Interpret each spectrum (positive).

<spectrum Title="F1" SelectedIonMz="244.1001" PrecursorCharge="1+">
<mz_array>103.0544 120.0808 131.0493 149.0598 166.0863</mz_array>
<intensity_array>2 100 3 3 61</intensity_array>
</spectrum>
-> Formula only (level 4): ion C11H18NO3S+; adduct uncertain.
Peak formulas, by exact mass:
  166.0863 C9H12NO2+ loss of C2H6OS
  120.0808 C8H10N+

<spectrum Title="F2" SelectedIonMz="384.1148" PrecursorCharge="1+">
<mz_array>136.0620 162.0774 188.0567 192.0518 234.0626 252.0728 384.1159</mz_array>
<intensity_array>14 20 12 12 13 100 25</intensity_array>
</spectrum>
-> Putatively S-N6-succinyladenosine (C14H17N5O8, [M+H]+): O=C(O)CC(Nc1ncnc2c1ncn2C1OC(CO)C(O)C1O)C(=O)O. Class: Nucleosides, nucleotides, and analogues > Purine nucleosides. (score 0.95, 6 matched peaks).
Peak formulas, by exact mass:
  384.1159 C14H18N5O8+ precursor
  252.0728 C9H10N5O4+ (*n1cnc2c(NC(CC(=O)O)C(=O)O)ncnc21)
  234.0626 C9H8N5O3+
  192.0518 C7H6N5O2+
  188.0567 C8H6N5O+
  162.0774 C7H8N5+
  136.0620 C5H6N5+ protonated adenine

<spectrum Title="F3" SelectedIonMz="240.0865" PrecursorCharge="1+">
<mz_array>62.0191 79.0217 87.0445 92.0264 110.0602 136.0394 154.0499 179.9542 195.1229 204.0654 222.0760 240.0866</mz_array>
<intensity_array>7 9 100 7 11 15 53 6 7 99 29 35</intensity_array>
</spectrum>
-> C11H14NO5+; most likely C11H13NO5 as [M+H]+. No structure assigned. (p = 0.98).
Peak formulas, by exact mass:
  240.0866 C11H14NO5+ precursor
  222.0760 C11H12NO4+ loss of H2O
  204.0654 C11H10NO3+ loss of 2 H2O
  154.0499 C7H8NO3+ loss of C4H6O2
  136.0394 C7H6NO2+
  110.0602 C6H8NO+
  87.0445 C4H7O2+
Chance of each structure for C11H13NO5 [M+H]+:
  O=C(O)CCCNc1cc(C(=O)O)ccc1O (in silico): 13%
  Nc1ccc(C(=O)O)cc1OCCCC(=O)O (in silico): 4%
  other: 83%

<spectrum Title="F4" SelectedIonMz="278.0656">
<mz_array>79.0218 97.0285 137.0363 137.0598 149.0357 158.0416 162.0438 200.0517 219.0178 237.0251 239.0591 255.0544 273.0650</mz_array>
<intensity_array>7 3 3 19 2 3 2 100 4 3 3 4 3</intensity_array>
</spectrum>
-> No annotation.

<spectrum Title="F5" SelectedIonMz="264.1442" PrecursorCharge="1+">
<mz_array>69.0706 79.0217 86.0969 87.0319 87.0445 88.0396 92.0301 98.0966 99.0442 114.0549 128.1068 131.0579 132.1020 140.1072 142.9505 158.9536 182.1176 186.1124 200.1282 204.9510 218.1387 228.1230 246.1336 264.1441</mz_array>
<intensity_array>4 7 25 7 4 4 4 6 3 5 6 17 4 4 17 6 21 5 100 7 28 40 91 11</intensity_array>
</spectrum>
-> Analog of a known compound (CC(C)CC(NC(C=O)C(O)C(O)C(O)CO)C(=O)O); mass difference -30.0106, -CH2O. Ion C11H22NO6+, neutral C11H21NO6. The link is tentative. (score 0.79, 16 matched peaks).
Peak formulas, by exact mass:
  264.1441 C11H22NO6+ precursor
  246.1336 C11H20NO5+ loss of H2O
  228.1230 C11H18NO4+ loss of 2 H2O
  218.1387 C10H20NO4+ loss of CH2O2
  200.1282 C10H18NO3+ loss of CH2O2 + H2O
  186.1124 C9H16NO3+ loss of C2H6O3
  182.1176 C10H16NO2+ loss of CH6O4
  140.1072 C8H14NO+
  132.1020 C6H14NO2+
  128.1068 C7H14NO+
  114.0549 C5H8NO2+
  99.0442 C5H7O2+
  98.0966 C6H12N+
  88.0396 C3H6NO2+
  87.0445 C4H7O2+
  86.0969 C5H12N+

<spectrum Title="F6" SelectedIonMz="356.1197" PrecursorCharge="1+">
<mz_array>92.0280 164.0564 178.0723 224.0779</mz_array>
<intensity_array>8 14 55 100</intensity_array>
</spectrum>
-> C13H18N5O7+; most likely C13H17N5O7 as [M+H]+. No structure assigned. Likely class: Purine nucleosides. (p = 0.99).
Peak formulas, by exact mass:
  224.0779 C8H10N5O3+
  178.0723 C7H8N5O+

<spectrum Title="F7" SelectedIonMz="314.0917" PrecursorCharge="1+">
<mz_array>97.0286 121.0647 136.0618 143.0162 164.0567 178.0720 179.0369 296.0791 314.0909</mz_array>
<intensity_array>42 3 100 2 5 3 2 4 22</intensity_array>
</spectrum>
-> [M+H]+, C11H15N5O4S, CS(=O)CC1OC(n2cnc3c(N)ncnc32)C(O)C1O, 5'-Deoxy-5'-(methylsulfinyl)adenosine [level 2]. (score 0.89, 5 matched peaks).
Peak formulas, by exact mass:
  314.0909 C11H16N5O4S+ precursor
  178.0720 C7H8N5O+
  164.0567 C6H6N5O+
  143.0162 C6H7O2S+
  136.0618 C5H6N5+ protonated adenine
  97.0286 C5H5O2+

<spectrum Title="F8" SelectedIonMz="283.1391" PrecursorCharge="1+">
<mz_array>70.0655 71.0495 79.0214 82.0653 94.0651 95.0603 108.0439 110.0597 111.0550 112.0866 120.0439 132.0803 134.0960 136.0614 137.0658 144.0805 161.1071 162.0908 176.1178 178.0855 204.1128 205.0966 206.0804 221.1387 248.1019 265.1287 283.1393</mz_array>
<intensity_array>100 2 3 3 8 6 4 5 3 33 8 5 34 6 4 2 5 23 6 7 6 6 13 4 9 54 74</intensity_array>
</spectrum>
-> C12H19N4O4+; most likely C12H18N4O4 as [M+H]+. No structure assigned. Likely class: Carboxylic acids and derivatives. (p = 0.94).
Peak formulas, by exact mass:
  283.1393 C12H19N4O4+ precursor
  265.1287 C12H17N4O3+ loss of H2O
  206.0804 C11H12NO3+ loss of CH7N3O
  205.0966 C11H13N2O2+ loss of CH6N2O2
  204.1128 C11H14N3O+ loss of CH5NO3
  178.0855 C10H12NO2+
  176.1178 C10H14N3+
  162.0908 C10H12NO+
  161.1071 C10H13N2+
  136.0614 C4H10NO4+
  134.0960 C9H12N+
  132.0803 C9H10N+
  120.0439 C7H6NO+
  112.0866 C5H10N3+
  110.0597 C6H8NO+
  108.0439 C6H6NO+
  95.0603 C5H7N2+
  94.0651 C6H8N+
  70.0655 C4H8N+
Chance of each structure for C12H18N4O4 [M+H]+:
  N=C(N)NCCCC(C(=O)O)n1c(C=O)ccc1CO (in silico): 13%
  NC(N)=NCCCC(N=Cc1ccc(CO)o1)C(=O)O: 9%
  other: 78%

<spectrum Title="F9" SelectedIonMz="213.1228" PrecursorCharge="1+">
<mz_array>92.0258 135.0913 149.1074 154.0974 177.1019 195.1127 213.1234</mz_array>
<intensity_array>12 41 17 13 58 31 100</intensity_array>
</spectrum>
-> C10H17N2O3+; most likely C10H16N2O3 as [M+H]+. No structure assigned. Likely class: Diazines. (p = 0.97).
Peak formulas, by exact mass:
  213.1234 C10H17N2O3+ precursor
  195.1127 C10H15N2O2+ loss of H2O
  177.1019 C10H13N2O+ loss of 2 H2O
  149.1074 C9H13N2+ loss of CH2O2 + H2O
  135.0913 C8H11N2+ loss of C2H6O3
  92.0258 C6H4O+•
Chance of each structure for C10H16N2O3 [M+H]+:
  Cc1cnc(C)c(CC(O)C(O)CO)n1 (in silico): 8%
  4-(5,6-dimethylpyrazin-2-yl)butane-1,2,3-triol, Cc1ncc(CC(O)C(O)CO)nc1C: 7%
  Cc1cnc(CC(O)C(O)CO)c(C)n1 (in silico): 4%
  other: 81%

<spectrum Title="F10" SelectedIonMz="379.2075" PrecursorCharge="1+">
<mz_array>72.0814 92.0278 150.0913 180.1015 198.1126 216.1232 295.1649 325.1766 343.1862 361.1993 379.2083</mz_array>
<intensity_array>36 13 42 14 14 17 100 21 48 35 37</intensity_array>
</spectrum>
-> C16H31N2O8+; most likely C16H30N2O8 as [M+H]+. No structure assigned. Likely class: Carboxylic acids and derivatives. (p = 0.96).
Peak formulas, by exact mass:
  379.2083 C16H31N2O8+ precursor
  343.1862 C16H27N2O6+ loss of 2 H2O
  325.1766 C16H25N2O5+ loss of 3 H2O
  295.1649 C15H23N2O4+ loss of CH8O4
  216.1232 C10H18NO4+
  198.1126 C10H16NO3+
  180.1015 C10H14NO2+
  150.0913 C9H12NO+
  72.0814 C4H10N+
Chance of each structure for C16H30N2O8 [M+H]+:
  CC(C)C(NC(=O)C(NCC(=O)C(O)C(O)C(O)CO)C(C)C)C(=O)O (in silico): 15%
  CC(C)C(NC(=O)C(NCC1(O)OCC(O)C(O)C1O)C(C)C)C(=O)O (in silico): 4%
  other: 81%

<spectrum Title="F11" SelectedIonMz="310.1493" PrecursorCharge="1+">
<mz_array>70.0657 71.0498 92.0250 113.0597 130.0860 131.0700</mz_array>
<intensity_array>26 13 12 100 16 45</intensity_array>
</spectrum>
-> Ion formula C12H24NO8+; adduct and structure open. (p = 0.99).
Peak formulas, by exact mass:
  131.0700 C6H11O3+
  113.0597 C6H9O2+
  92.0250 C6H4O+•
  71.0498 C4H7O+

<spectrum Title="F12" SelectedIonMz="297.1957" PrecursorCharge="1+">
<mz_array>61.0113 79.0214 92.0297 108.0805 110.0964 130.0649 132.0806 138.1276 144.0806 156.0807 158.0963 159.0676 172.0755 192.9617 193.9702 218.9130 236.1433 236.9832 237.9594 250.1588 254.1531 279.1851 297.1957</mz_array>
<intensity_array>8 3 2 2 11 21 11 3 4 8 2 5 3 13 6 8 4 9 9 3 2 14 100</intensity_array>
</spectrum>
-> C19H25N2O+; most likely C19H24N2O as [M+H]+. No structure assigned. (p = 0.95).
Peak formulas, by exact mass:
  297.1957 C19H25N2O+ precursor
  279.1851 C19H23N2+ loss of H2O
  254.1531 C17H20NO+ loss of C2H5N
  250.1588 C18H20N+ loss of CH5NO
  236.1433 C17H18N+ loss of C2H7NO
  172.0755 C11H10NO+
  159.0676 C10H9NO+•
  158.0963 C11H12N+
  156.0807 C11H10N+
  144.0806 C10H10N+
  138.1276 C9H16N+
  132.0806 C9H10N+
  130.0649 C9H8N+
  110.0964 C7H12N+
  108.0805 C7H10N+
Chance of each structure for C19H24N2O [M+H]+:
  Cinchotine, CCC1CN2CCC1CC2C(O)c1ccnc2ccccc12: 30%
  CCC1CNC=CC1CCC(O)c1ccnc2ccccc12 (in silico): 4%
  C=CC1CCC(C(O)c2ccnc3ccccc23)N(CC)C1: 4%
  other: 62%

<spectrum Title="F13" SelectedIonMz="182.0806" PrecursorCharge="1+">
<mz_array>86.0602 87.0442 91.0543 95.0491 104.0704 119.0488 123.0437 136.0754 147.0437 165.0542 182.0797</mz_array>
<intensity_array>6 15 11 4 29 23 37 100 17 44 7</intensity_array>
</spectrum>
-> Neutral formula C9H11NO3 ([M+H]+); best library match Tyrosine, SMILES NC(Cc1ccc(O)cc1)C(=O)O. Compound class: Organic acids and derivatives / Carboxylic acids and derivatives. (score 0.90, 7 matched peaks).
Peak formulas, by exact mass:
  182.0797 C9H12NO3+ precursor
  165.0542 C9H9O3+ loss of NH3
  147.0437 C9H7O2+ loss of H2O + NH3
  136.0754 C8H10NO+ loss of CH2O2
  123.0437 C7H7O2+ loss of C2H5NO
  119.0488 C8H7O+ loss of CH5NO2
  95.0491 C6H7O+ loss of C3H5NO2
  91.0543 C7H7+ loss of C2H5NO3

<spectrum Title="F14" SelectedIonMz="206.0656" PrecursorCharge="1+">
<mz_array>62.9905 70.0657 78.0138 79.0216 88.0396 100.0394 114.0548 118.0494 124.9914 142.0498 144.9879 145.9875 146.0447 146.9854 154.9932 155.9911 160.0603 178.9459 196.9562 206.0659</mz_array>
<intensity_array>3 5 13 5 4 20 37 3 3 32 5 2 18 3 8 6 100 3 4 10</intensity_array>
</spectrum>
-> Ion formula C7H12NO6+; adduct and structure open. Likely class: Carboxylic acids and derivatives. (p = 1.00).
Peak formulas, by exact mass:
  206.0659 C7H12NO6+ precursor
  160.0603 C6H10NO4+ loss of CH2O2
  146.0447 C5H8NO4+ loss of C2H4O2
  142.0498 C6H8NO3+ loss of CH2O2 + H2O
  114.0548 C5H8NO2+ loss of C2H4O4
  100.0394 C4H6NO2+
  70.0657 C4H8N+

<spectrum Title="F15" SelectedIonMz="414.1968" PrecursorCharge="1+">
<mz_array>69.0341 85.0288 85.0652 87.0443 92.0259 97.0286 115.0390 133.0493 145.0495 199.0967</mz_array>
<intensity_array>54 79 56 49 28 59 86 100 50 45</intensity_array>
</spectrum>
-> C16H32NO11+; most likely C16H28O11 as [M+NH4]+. No structure assigned. (p = 0.99).
Peak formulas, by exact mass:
  199.0967 C10H15O4+
  145.0495 C6H9O4+
  133.0493 C5H9O4+
  115.0390 C5H7O3+
  97.0286 C5H5O2+
  92.0259 C6H4O+•
  87.0443 C4H7O2+
  85.0652 C5H9O+
  85.0288 C4H5O2+
  69.0341 C4H5O+
Chance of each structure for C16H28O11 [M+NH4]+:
  CC(=CCOC1OC(COC2OCC(O)(CO)C2O)C(O)C(O)C1O)CO (in silico): 6%
  1-(3-Methylbutanoyl)-6-apiosylglucose, CC(C)CC(=O)OC1OC(COC2OCC(O)(CO)C2O)C(O)C(O)C1O: 4%
  other: 90%

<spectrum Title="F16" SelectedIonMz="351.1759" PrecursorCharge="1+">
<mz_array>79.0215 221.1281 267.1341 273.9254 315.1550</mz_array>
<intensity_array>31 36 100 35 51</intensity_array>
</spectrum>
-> Ion formula C14H27N2O8+; adduct and structure open. This ion alone may not settle the call. (p = 0.93).
Peak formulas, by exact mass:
  315.1550 C14H23N2O6+ loss of 2 H2O
  267.1341 C13H19N2O4+ loss of CH8O4
  221.1281 C12H17N2O2+

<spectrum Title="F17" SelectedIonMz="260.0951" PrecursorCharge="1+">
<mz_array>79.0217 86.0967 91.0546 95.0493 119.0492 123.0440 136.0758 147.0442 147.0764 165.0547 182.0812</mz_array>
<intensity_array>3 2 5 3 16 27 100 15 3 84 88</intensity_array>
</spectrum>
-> Level 4: C11H18NO4S+.
Peak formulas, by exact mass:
  182.0812 C9H12NO3+ loss of C2H6OS
  165.0547 C9H9O3+ loss of C2H9NOS
  147.0442 C9H7O2+
  136.0758 C8H10NO+
  123.0440 C7H7O2+
  119.0492 C8H7O+
  91.0546 C7H7+

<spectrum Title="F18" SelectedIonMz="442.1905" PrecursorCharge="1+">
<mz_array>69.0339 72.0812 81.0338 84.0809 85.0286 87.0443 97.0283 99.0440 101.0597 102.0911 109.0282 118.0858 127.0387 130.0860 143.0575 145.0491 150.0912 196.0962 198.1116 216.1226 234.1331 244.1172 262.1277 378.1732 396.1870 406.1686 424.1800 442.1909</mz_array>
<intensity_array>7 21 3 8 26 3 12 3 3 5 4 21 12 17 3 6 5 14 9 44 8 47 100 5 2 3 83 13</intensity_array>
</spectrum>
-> C17H32NO12+; most likely C17H31NO12 as [M+H]+. No structure assigned. (p = 0.99).
Peak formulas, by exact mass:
  442.1909 C17H32NO12+ precursor
  424.1800 C17H30NO11+ loss of H2O
  262.1277 C11H20NO6+
  244.1172 C11H18NO5+
  234.1331 C10H20NO5+
  216.1226 C10H18NO4+
  198.1116 C10H16NO3+
  196.0962 C10H14NO3+
  150.0912 C9H12NO+
  145.0491 C6H9O4+
  130.0860 C6H12NO2+
  127.0387 C6H7O3+
  118.0858 C5H12NO2+
  102.0911 C5H12NO+
  97.0283 C5H5O2+
  85.0286 C4H5O2+
  84.0809 C5H10N+
  72.0812 C4H10N+
  69.0339 C4H5O+

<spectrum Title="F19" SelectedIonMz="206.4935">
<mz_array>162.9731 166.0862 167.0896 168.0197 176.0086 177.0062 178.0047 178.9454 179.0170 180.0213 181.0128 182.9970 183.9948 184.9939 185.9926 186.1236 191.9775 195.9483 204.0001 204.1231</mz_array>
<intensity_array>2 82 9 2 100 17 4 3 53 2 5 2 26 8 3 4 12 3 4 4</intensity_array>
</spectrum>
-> No annotation.

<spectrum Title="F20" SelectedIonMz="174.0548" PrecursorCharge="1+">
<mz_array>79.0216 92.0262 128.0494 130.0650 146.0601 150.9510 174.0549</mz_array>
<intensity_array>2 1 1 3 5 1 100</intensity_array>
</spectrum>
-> Ion formula C10H8NO2+; adduct and structure open. (p = 0.99).
Peak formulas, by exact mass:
  174.0549 C10H8NO2+ precursor
  146.0601 C9H8NO+ loss of CO
  130.0650 C9H8N+ loss of CO2
  128.0494 C9H6N+ loss of CH2O2
  92.0262 C6H4O+•
Chance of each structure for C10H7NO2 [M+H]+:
  Quinoline-3-carboxylic acid, O=C(O)c1cnc2ccccc2c1: 30%
  4-quinolinecarboxylic acid, O=C(O)c1ccnc2ccccc12: 6%
  other: 64%

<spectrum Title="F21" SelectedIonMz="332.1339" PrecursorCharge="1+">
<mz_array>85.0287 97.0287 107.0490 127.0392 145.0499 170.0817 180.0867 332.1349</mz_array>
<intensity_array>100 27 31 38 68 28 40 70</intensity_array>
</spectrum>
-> Ion formula C14H22NO8+; adduct and structure open. (p = 1.00).
Peak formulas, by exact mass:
  332.1349 C14H22NO8+ precursor
  180.0867 C6H14NO5+
  170.0817 C8H12NO3+
  145.0499 C6H9O4+
  127.0392 C6H7O3+
  107.0490 C7H7O+
  97.0287 C5H5O2+
  85.0287 C4H5O2+

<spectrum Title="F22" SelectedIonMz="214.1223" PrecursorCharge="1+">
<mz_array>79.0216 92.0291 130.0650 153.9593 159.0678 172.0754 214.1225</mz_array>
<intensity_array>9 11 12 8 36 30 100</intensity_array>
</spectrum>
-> Ion formula C14H16NO+; adduct and structure open. Likely class: Quinolines and derivatives. (p = 1.00).
Peak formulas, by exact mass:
  214.1225 C14H16NO+ precursor
  172.0754 C11H10NO+ loss of C3H6
  159.0678 C10H9NO+•
  130.0650 C9H8N+ loss of C5H8O
